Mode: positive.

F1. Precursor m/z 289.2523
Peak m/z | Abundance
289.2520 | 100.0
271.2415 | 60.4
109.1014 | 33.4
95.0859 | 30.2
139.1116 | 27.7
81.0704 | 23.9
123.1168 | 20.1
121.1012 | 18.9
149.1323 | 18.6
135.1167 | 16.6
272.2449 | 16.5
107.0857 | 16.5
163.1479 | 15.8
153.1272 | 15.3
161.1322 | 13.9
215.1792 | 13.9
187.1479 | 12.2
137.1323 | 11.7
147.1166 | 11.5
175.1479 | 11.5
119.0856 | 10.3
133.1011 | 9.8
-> The ion is C20H33O+. (p = 1.00). Elutes at 8.6 min.
Peaks: 81.0704 = C6H9+; 95.0859 = C7H11+ loss of C13H22O; 107.0857 = C8H11+ loss of C12H22O; 109.1014 = C8H13+ loss of C12H20O; 119.0856 = C9H11+ loss of C11H22O; 121.1012 = C9H13+ loss of C11H20O; 133.1011 = C10H13+ loss of C10H20O; 135.1167 = C10H15+ loss of C10H18O; 137.1323 = C10H17+ loss of C10H16O; 139.1116 = C9H15O+ loss of C11H18; 147.1166 = C11H15+ loss of C9H18O; 149.1323 = C11H17+ loss of C9H16O; 153.1272 = C10H17O+ loss of C10H16; 161.1322 = C12H17+ loss of C8H16O; 163.1479 = C12H19+ loss of C8H14O; 175.1479 = C13H19+ loss of C7H14O; 187.1479 = C14H19+ loss of C6H14O; 215.1792 = C16H23+ loss of C4H10O; 271.2415 = C20H31+ loss of H2O; 289.2520 = C20H33O+ (precursor)

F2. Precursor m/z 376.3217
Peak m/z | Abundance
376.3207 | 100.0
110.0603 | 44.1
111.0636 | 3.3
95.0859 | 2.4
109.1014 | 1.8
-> Likely formula C24H41NO2 ([M+H]+, ion C24H42NO2+). (p = 0.94). Elutes at 8.6 min.
Chance of each structure for C24H41NO2 [M+H]+: N-(4-Hydroxyphenyl)stearamide, CCCCCCCCCCCCCCCCCC(=O)Nc1ccc(O)cc1 0.16; N-(2-hydroxyphenyl)octadecanamide, CCCCCCCCCCCCCCCCCC(=O)Nc1ccccc1O 0.09; none of these 0.75
Peaks: 95.0859 = C7H11+; 109.1014 = C8H13+; 110.0603 = C6H8NO+; 376.3207 = C24H42NO2+ (precursor)

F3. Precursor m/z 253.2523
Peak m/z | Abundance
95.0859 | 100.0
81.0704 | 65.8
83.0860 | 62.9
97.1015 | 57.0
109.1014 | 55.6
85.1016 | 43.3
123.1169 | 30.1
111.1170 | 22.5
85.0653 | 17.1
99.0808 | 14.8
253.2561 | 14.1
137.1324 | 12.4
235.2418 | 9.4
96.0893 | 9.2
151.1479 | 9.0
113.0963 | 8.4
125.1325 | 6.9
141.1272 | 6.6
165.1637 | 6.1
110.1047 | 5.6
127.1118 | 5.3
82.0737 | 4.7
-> The ion is C17H33O+. (p = 1.00). Elutes at 8.6 min.
Chance of each structure for C17H34O2 [M+H-H2O]+: 5-hydroxyheptadecan-2-one, CCCCCCCCCCCCC(O)CCC(C)=O 0.09; 2-hydroxyheptadecan-4-one, CCCCCCCCCCCCCC(=O)CC(C)O 0.05; none of these 0.86
Peaks: 81.0704 = C6H9+ loss of C11H24O; 83.0860 = C6H11+ loss of C11H22O; 85.0653 = C5H9O+ loss of C12H24; 85.1016 = C6H13+ loss of C11H20O; 95.0859 = C7H11+ loss of C10H22O; 97.1015 = C7H13+ loss of C10H20O; 99.0808 = C6H11O+ loss of C11H22; 109.1014 = C8H13+ loss of C9H20O; 111.1170 = C8H15+ loss of C9H18O; 113.0963 = C7H13O+ loss of C10H20; 125.1325 = C9H17+ loss of C8H16O; 127.1118 = C8H15O+ loss of C9H18; 137.1324 = C10H17+ loss of C7H16O; 141.1272 = C9H17O+ loss of C8H16; 151.1479 = C11H19+ loss of C6H14O; 165.1637 = C12H21+ loss of C5H12O; 235.2418 = C17H31+ loss of H2O

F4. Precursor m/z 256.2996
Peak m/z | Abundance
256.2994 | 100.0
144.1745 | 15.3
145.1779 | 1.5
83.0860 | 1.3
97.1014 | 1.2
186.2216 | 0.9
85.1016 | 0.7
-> The ion is C17H38N+. Likely class: Organonitrogen compounds. (p = 1.00). Elutes at 8.6 min.
Peaks: 83.0860 = C6H11+ loss of C11H27N; 85.1016 = C6H13+ loss of C11H25N; 97.1014 = C7H13+ loss of C10H25N; 144.1745 = C9H22N+ loss of C8H16; 186.2216 = C12H28N+ loss of C5H10; 256.2994 = C17H38N+ (precursor)

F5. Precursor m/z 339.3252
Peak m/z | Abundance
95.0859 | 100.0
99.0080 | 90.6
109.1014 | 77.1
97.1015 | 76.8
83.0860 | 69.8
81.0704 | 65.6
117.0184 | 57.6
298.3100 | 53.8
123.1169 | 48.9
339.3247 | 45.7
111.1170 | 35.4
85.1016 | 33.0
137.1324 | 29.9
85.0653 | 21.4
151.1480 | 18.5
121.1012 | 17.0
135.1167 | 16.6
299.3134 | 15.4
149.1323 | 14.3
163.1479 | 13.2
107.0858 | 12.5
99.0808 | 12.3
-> The ion is C22H43O2+. (p = 0.99). Elutes at 8.6 min.
Peaks: 81.0704 = C6H9+; 83.0860 = C6H11+; 85.0653 = C5H9O+; 85.1016 = C6H13+; 95.0859 = C7H11+; 97.1015 = C7H13+; 99.0808 = C6H11O+; 107.0858 = C8H11+; 109.1014 = C8H13+; 111.1170 = C8H15+; 121.1012 = C9H13+; 135.1167 = C10H15+; 137.1324 = C10H17+; 149.1323 = C11H17+ loss of C11H26O2; 151.1480 = C11H19+ loss of C11H24O2; 163.1479 = C12H19+ loss of C10H24O2; 339.3247 = C22H43O2+ (precursor)

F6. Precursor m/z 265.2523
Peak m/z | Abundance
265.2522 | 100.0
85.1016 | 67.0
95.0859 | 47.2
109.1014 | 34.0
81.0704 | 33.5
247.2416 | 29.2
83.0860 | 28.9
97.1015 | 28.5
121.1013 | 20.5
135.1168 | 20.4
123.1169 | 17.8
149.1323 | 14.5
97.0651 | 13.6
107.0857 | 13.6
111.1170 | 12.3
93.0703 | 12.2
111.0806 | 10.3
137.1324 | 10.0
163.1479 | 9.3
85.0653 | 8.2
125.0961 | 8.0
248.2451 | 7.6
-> The ion is C18H33O+. (p = 1.00). Elutes at 8.7 min.
Peaks: 81.0704 = C6H9+ loss of C12H24O; 83.0860 = C6H11+ loss of C12H22O; 85.0653 = C5H9O+ loss of C13H24; 85.1016 = C6H13+ loss of C12H20O; 93.0703 = C7H9+ loss of C11H24O; 95.0859 = C7H11+ loss of C11H22O; 97.0651 = C6H9O+ loss of C12H24; 97.1015 = C7H13+ loss of C11H20O; 107.0857 = C8H11+ loss of C10H22O; 109.1014 = C8H13+ loss of C10H20O; 111.0806 = C7H11O+ loss of C11H22; 111.1170 = C8H15+ loss of C10H18O; 121.1013 = C9H13+ loss of C9H20O; 125.0961 = C8H13O+ loss of C10H20; 135.1168 = C10H15+ loss of C8H18O; 137.1324 = C10H17+ loss of C8H16O; 149.1323 = C11H17+ loss of C7H16O; 163.1479 = C12H19+ loss of C6H14O; 247.2416 = C18H31+ loss of H2O; 265.2522 = C18H33O+ (precursor)

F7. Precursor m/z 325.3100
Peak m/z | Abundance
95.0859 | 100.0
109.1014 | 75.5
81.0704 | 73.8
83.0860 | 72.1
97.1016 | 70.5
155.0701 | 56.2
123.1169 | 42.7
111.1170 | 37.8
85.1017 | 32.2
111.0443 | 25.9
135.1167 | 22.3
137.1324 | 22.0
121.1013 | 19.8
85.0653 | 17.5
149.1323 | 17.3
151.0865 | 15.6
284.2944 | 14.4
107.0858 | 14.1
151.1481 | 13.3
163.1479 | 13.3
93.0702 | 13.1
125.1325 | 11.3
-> Likely formula C21H40O2 ([M+H]+, ion C21H41O2+). (p = 0.73). Elutes at 8.7 min.
Peaks: 81.0704 = C6H9+; 83.0860 = C6H11+; 85.0653 = C5H9O+; 85.1017 = C6H13+; 93.0702 = C7H9+; 95.0859 = C7H11+; 97.1016 = C7H13+; 107.0858 = C8H11+; 109.1014 = C8H13+; 111.1170 = C8H15+; 121.1013 = C9H13+; 125.1325 = C9H17+; 135.1167 = C10H15+ loss of C11H26O2; 137.1324 = C10H17+ loss of C11H24O2; 149.1323 = C11H17+ loss of C10H24O2; 151.1481 = C11H19+ loss of C10H22O2; 163.1479 = C12H19+ loss of C9H22O2

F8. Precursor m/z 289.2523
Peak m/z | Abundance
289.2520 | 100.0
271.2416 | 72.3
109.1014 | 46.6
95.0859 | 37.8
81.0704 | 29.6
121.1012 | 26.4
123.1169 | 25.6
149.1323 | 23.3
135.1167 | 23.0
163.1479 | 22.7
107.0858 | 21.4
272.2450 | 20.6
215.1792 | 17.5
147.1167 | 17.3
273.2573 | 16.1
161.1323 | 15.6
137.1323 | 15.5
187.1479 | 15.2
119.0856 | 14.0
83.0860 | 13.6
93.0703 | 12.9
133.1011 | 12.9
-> The ion is C20H33O+. (p = 1.00). Elutes at 8.7 min.
Peaks: 81.0704 = C6H9+; 83.0860 = C6H11+; 93.0703 = C7H9+ loss of C13H24O; 95.0859 = C7H11+ loss of C13H22O; 107.0858 = C8H11+ loss of C12H22O; 109.1014 = C8H13+ loss of C12H20O; 119.0856 = C9H11+ loss of C11H22O; 121.1012 = C9H13+ loss of C11H20O; 133.1011 = C10H13+ loss of C10H20O; 135.1167 = C10H15+ loss of C10H18O; 137.1323 = C10H17+ loss of C10H16O; 147.1167 = C11H15+ loss of C9H18O; 149.1323 = C11H17+ loss of C9H16O; 161.1323 = C12H17+ loss of C8H16O; 163.1479 = C12H19+ loss of C8H14O; 187.1479 = C14H19+ loss of C6H14O; 215.1792 = C16H23+ loss of C4H10O; 271.2416 = C20H31+ loss of H2O; 289.2520 = C20H33O+ (precursor)

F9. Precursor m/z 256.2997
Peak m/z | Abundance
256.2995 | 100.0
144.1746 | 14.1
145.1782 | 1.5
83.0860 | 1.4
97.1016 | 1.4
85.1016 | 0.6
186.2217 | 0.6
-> The ion is C17H38N+. Likely class: Organonitrogen compounds. (p = 1.00). Elutes at 8.7 min.
Peaks: 83.0860 = C6H11+ loss of C11H27N; 85.1016 = C6H13+ loss of C11H25N; 97.1016 = C7H13+ loss of C10H25N; 144.1746 = C9H22N+ loss of C8H16; 186.2217 = C12H28N+ loss of C5H10; 256.2995 = C17H38N+ (precursor)

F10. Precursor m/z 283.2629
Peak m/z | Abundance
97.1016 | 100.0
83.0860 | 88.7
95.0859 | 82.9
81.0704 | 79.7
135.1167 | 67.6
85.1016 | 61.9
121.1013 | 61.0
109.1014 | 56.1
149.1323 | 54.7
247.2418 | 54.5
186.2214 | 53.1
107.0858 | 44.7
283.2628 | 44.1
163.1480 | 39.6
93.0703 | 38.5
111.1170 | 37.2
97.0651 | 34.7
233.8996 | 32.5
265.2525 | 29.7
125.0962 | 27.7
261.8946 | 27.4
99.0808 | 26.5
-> Tentative: FA 18:1 (C18H34O2, [M+H]+). Double-bond position and branching are not determined. Class: fatty acid. Elutes at 8.7 min.
Peaks: 81.0704 = C6H9+; 83.0860 = C6H11+; 85.1016 = C6H13+ loss of C12H22O2; 93.0703 = C7H9+ loss of C11H26O2; 95.0859 = C7H11+ loss of C11H24O2; 97.0651 = C6H9O+ loss of C12H26O; 97.1016 = C7H13+ loss of C11H22O2; 99.0808 = C6H11O+ loss of C12H24O; 107.0858 = C8H11+ loss of C10H24O2; 109.1014 = C8H13+ loss of C10H22O2; 111.1170 = C8H15+ loss of C10H20O2; 121.1013 = C9H13+ loss of C9H22O2; 125.0962 = C8H13O+ loss of C10H22O; 135.1167 = C10H15+ loss of C8H20O2; 149.1323 = C11H17+ loss of C7H18O2; 247.2418 = C18H31+ loss of 2 H2O; 265.2525 = C18H33O+ loss of H2O; 283.2628 = C18H35O2+ (precursor)

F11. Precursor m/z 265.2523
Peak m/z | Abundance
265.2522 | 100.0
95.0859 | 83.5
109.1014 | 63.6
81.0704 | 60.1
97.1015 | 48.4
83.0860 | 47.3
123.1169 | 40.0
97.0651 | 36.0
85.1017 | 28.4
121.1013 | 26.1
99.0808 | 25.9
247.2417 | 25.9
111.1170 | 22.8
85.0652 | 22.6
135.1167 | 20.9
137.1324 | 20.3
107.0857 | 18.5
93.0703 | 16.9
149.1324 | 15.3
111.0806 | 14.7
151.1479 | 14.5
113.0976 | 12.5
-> The ion is C18H33O+. (p = 1.00). Elutes at 8.8 min.
Peaks: 81.0704 = C6H9+ loss of C12H24O; 83.0860 = C6H11+ loss of C12H22O; 85.0652 = C5H9O+ loss of C13H24; 85.1017 = C6H13+ loss of C12H20O; 93.0703 = C7H9+ loss of C11H24O; 95.0859 = C7H11+ loss of C11H22O; 97.0651 = C6H9O+ loss of C12H24; 97.1015 = C7H13+ loss of C11H20O; 99.0808 = C6H11O+ loss of C12H22; 107.0857 = C8H11+ loss of C10H22O; 109.1014 = C8H13+ loss of C10H20O; 111.0806 = C7H11O+ loss of C11H22; 111.1170 = C8H15+ loss of C10H18O; 121.1013 = C9H13+ loss of C9H20O; 135.1167 = C10H15+ loss of C8H18O; 137.1324 = C10H17+ loss of C8H16O; 149.1324 = C11H17+ loss of C7H16O; 151.1479 = C11H19+ loss of C7H14O; 247.2417 = C18H31+ loss of H2O; 265.2522 = C18H33O+ (precursor)

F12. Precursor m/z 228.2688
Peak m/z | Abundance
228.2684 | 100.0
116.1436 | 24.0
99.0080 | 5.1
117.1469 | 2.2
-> The ion is C15H34N+. Likely class: Organonitrogen compounds. (p = 1.00). Elutes at 8.8 min.
Peaks: 116.1436 = C7H18N+ loss of C8H16; 228.2684 = C15H34N+ (precursor)

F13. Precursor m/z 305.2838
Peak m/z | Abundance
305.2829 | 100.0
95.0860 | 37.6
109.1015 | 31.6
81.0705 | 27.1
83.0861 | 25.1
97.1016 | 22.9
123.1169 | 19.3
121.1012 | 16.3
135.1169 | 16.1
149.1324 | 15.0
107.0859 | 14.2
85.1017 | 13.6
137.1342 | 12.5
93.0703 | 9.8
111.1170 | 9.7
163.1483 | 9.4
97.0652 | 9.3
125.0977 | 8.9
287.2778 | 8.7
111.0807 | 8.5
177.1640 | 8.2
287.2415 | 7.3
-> The ion is C21H37O+. (p = 0.99). Elutes at 8.8 min.
Peaks: 81.0705 = C6H9+; 83.0861 = C6H11+; 85.1017 = C6H13+; 93.0703 = C7H9+; 95.0860 = C7H11+; 97.0652 = C6H9O+; 97.1016 = C7H13+; 107.0859 = C8H11+ loss of C13H26O; 109.1015 = C8H13+ loss of C13H24O; 111.0807 = C7H11O+ loss of C14H26; 111.1170 = C8H15+ loss of C13H22O; 121.1012 = C9H13+ loss of C12H24O; 135.1169 = C10H15+ loss of C11H22O; 149.1324 = C11H17+ loss of C10H20O; 163.1483 = C12H19+ loss of C9H18O; 177.1640 = C13H21+ loss of C8H16O; 305.2829 = C21H37O+ (precursor)

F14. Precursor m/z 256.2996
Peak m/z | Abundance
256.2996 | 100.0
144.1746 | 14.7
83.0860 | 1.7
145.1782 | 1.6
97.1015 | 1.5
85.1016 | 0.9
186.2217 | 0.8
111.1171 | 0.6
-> The ion is C17H38N+. (p = 1.00). Elutes at 8.8 min.
Peaks: 83.0860 = C6H11+ loss of C11H27N; 85.1016 = C6H13+ loss of C11H25N; 97.1015 = C7H13+ loss of C10H25N; 111.1171 = C8H15+ loss of C9H23N; 144.1746 = C9H22N+ loss of C8H16; 186.2217 = C12H28N+ loss of C5H10; 256.2996 = C17H38N+ (precursor)

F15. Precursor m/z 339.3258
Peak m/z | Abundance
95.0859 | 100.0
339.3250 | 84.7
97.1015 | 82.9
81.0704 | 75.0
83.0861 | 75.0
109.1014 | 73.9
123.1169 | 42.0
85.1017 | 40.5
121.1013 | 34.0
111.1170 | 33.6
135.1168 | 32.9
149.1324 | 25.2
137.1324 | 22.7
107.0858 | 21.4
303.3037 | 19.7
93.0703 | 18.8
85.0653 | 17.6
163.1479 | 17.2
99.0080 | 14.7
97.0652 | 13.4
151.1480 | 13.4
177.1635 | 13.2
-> The ion is C22H43O2+. (p = 0.98). Elutes at 8.8 min.
Peaks: 81.0704 = C6H9+; 83.0861 = C6H11+; 85.0653 = C5H9O+; 85.1017 = C6H13+; 93.0703 = C7H9+; 95.0859 = C7H11+; 97.0652 = C6H9O+; 97.1015 = C7H13+; 107.0858 = C8H11+; 109.1014 = C8H13+; 111.1170 = C8H15+; 121.1013 = C9H13+; 135.1168 = C10H15+; 137.1324 = C10H17+; 149.1324 = C11H17+ loss of C11H26O2; 151.1480 = C11H19+ loss of C11H24O2; 163.1479 = C12H19+ loss of C10H24O2; 177.1635 = C13H21+ loss of C9H22O2; 339.3250 = C22H43O2+ (precursor)

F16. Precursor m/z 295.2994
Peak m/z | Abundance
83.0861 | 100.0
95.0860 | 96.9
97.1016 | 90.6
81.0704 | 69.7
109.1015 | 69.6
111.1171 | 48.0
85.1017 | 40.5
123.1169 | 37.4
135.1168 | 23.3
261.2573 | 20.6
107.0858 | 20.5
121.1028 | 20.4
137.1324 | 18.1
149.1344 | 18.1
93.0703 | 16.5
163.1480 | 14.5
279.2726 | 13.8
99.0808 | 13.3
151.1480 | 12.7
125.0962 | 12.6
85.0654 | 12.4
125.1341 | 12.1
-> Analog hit: Lactobacillic acid | CCCCCCC1CC1CCCCCCCCCC(=O)O | [M+H]+ | delta -1.9793 | +CH2 -O. That gives C20H38O ([M+H]+). The link is tentative. Elutes at 8.8 min.
Peaks: 81.0704 = C6H9+; 83.0861 = C6H11+; 85.0654 = C5H9O+; 85.1017 = C6H13+; 93.0703 = C7H9+; 95.0860 = C7H11+; 97.1016 = C7H13+ loss of C13H26O; 107.0858 = C8H11+ loss of C12H28O; 109.1015 = C8H13+ loss of C12H26O; 111.1171 = C8H15+ loss of C12H24O; 125.0962 = C8H13O+ loss of C12H26; 135.1168 = C10H15+ loss of C10H24O; 137.1324 = C10H17+ loss of C10H22O; 151.1480 = C11H19+ loss of C9H20O; 261.2573 = C19H33+ loss of CH6O

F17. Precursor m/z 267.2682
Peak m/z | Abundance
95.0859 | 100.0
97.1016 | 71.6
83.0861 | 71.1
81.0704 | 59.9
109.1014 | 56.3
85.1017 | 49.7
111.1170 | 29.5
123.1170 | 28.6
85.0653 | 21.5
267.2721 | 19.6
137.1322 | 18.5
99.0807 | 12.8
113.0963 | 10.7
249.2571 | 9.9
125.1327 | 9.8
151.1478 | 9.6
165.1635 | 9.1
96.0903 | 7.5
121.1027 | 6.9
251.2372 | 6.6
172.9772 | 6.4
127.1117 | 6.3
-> The ion is C18H35O+. (p = 1.00). Elutes at 8.8 min.
Peaks: 81.0704 = C6H9+ loss of C12H26O; 83.0861 = C6H11+ loss of C12H24O; 85.0653 = C5H9O+ loss of C13H26; 85.1017 = C6H13+ loss of C12H22O; 95.0859 = C7H11+ loss of C11H24O; 97.1016 = C7H13+ loss of C11H22O; 99.0807 = C6H11O+ loss of C12H24; 109.1014 = C8H13+ loss of C10H22O; 111.1170 = C8H15+ loss of C10H20O; 113.0963 = C7H13O+ loss of C11H22; 125.1327 = C9H17+ loss of C9H18O; 127.1117 = C8H15O+ loss of C10H20; 137.1322 = C10H17+ loss of C8H18O; 151.1478 = C11H19+ loss of C7H16O; 165.1635 = C12H21+ loss of C6H14O; 249.2571 = C18H33+ loss of H2O; 251.2372 = C17H31O+ loss of CH4

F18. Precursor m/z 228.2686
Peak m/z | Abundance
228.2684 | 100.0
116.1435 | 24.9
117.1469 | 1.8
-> The ion is C15H34N+. Likely class: Organonitrogen compounds. (p = 0.98). Elutes at 8.9 min.
Peaks: 116.1435 = C7H18N+ loss of C8H16; 228.2684 = C15H34N+ (precursor)

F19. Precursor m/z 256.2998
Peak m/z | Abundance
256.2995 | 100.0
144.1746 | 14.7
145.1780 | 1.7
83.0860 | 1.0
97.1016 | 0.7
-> The ion is C17H38N+. Likely class: Organonitrogen compounds. (p = 1.00). Elutes at 8.9 min.
Peaks: 83.0860 = C6H11+ loss of C11H27N; 97.1016 = C7H13+ loss of C10H25N; 144.1746 = C9H22N+ loss of C8H16; 256.2995 = C17H38N+ (precursor)

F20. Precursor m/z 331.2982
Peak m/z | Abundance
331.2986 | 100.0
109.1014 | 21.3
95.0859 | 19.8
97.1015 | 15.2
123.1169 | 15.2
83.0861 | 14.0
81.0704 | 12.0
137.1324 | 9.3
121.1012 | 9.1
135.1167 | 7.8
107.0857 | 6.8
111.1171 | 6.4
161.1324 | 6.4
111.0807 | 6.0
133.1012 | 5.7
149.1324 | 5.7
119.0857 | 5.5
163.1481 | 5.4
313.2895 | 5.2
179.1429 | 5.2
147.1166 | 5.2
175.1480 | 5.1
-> Level 4: C23H39O+. Elutes at 8.9 min.
Peaks: 81.0704 = C6H9+; 83.0861 = C6H11+; 95.0859 = C7H11+; 97.1015 = C7H13+; 107.0857 = C8H11+; 109.1014 = C8H13+; 111.0807 = C7H11O+; 111.1171 = C8H15+; 119.0857 = C9H11+; 121.1012 = C9H13+; 133.1012 = C10H13+ loss of C13H26O; 135.1167 = C10H15+ loss of C13H24O; 137.1324 = C10H17+ loss of C13H22O; 147.1166 = C11H15+ loss of C12H24O; 149.1324 = C11H17+ loss of C12H22O; 161.1324 = C12H17+ loss of C11H22O; 163.1481 = C12H19+ loss of C11H20O; 175.1480 = C13H19+ loss of C10H20O; 179.1429 = C12H19O+ loss of C11H20; 313.2895 = C23H37+ loss of H2O; 331.2986 = C23H39O+ (precursor)

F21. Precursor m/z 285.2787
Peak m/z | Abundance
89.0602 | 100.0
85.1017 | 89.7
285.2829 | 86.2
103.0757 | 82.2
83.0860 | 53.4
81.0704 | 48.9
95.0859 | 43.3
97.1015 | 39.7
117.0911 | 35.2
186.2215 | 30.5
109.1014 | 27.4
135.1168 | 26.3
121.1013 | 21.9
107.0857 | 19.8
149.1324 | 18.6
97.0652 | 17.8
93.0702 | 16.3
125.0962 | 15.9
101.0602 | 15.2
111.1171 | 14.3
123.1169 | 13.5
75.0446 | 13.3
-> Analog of Methyl hexadecanoate (CCCCCCCCCCCCCCCC(=O)OC); mass difference +14.0157, +CH2. Formula C18H36O2, [M+H]+. Reads as one more CH2 (methylated form or homolog). The formula is firmer than the structure. Elutes at 8.9 min.
Peaks: 81.0704 = C6H9+; 83.0860 = C6H11+; 85.1017 = C6H13+; 93.0702 = C7H9+ loss of C11H28O2; 95.0859 = C7H11+ loss of C11H26O2; 97.0652 = C6H9O+ loss of C12H28O; 97.1015 = C7H13+ loss of C11H24O2; 101.0602 = C5H9O2+ loss of C13H28; 103.0757 = C5H11O2+ loss of C13H26; 107.0857 = C8H11+ loss of C10H26O2; 109.1014 = C8H13+ loss of C10H24O2; 111.1171 = C8H15+ loss of C10H22O2; 117.0911 = C6H13O2+ loss of C12H24; 121.1013 = C9H13+ loss of C9H24O2; 125.0962 = C8H13O+ loss of C10H24O; 135.1168 = C10H15+ loss of C8H22O2; 149.1324 = C11H17+ loss of C7H20O2

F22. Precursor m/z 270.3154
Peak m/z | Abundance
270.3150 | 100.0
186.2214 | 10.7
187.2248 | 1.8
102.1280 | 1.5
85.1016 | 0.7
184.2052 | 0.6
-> The ion is C18H40N+. Likely class: Organonitrogen compounds. (p = 1.00). Elutes at 8.9 min.
Peaks: 85.1016 = C6H13+ loss of C12H27N; 102.1280 = C6H16N+ loss of C12H24; 186.2214 = C12H28N+ loss of C6H12; 270.3150 = C18H40N+ (precursor)

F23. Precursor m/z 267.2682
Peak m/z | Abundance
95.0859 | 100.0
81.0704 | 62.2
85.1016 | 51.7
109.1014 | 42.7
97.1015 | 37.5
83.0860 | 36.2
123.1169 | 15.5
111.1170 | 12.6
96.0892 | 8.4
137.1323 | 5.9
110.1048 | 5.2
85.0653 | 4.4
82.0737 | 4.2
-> The ion is C18H35O+. Likely class: Fatty Acyls. (p = 1.00). Elutes at 8.9 min.
Chance of each structure for C18H36O2 [M+H-H2O]+: stearic acid, CCCCCCCCCCCCCCCCCC(=O)O 0.10; none of these 0.90
Peaks: 81.0704 = C6H9+ loss of C12H26O; 83.0860 = C6H11+ loss of C12H24O; 85.0653 = C5H9O+ loss of C13H26; 85.1016 = C6H13+ loss of C12H22O; 95.0859 = C7H11+ loss of C11H24O; 97.1015 = C7H13+ loss of C11H22O; 109.1014 = C8H13+ loss of C10H22O; 111.1170 = C8H15+ loss of C10H20O; 137.1323 = C10H17+ loss of C8H18O

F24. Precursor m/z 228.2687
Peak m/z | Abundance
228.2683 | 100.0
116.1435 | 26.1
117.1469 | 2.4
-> The ion is C15H34N+. (p = 1.00). Elutes at 9.0 min.
Peaks: 116.1435 = C7H18N+ loss of C8H16; 228.2683 = C15H34N+ (precursor)

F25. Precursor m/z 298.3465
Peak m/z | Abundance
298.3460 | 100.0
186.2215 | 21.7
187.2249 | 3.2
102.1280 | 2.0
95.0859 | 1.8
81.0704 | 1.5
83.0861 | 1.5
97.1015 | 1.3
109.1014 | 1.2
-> The ion is C20H44N+. Likely class: Organonitrogen compounds. (p = 0.97). Elutes at 9.0 min.
Peaks: 83.0861 = C6H11+; 97.1015 = C7H13+; 102.1280 = C6H16N+ loss of C14H28; 186.2215 = C12H28N+ loss of C8H16; 298.3460 = C20H44N+ (precursor)

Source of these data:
MS platform: Q Exactive
Study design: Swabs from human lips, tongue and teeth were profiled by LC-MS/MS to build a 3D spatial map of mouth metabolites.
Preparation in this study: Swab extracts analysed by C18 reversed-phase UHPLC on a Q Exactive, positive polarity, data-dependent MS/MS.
Method: C18 RP-UHPLC, Q Exactive, positive mode
Run type: standard
Study: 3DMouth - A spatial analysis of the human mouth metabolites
Keywords: Human, Swab, Mouth, Teeth
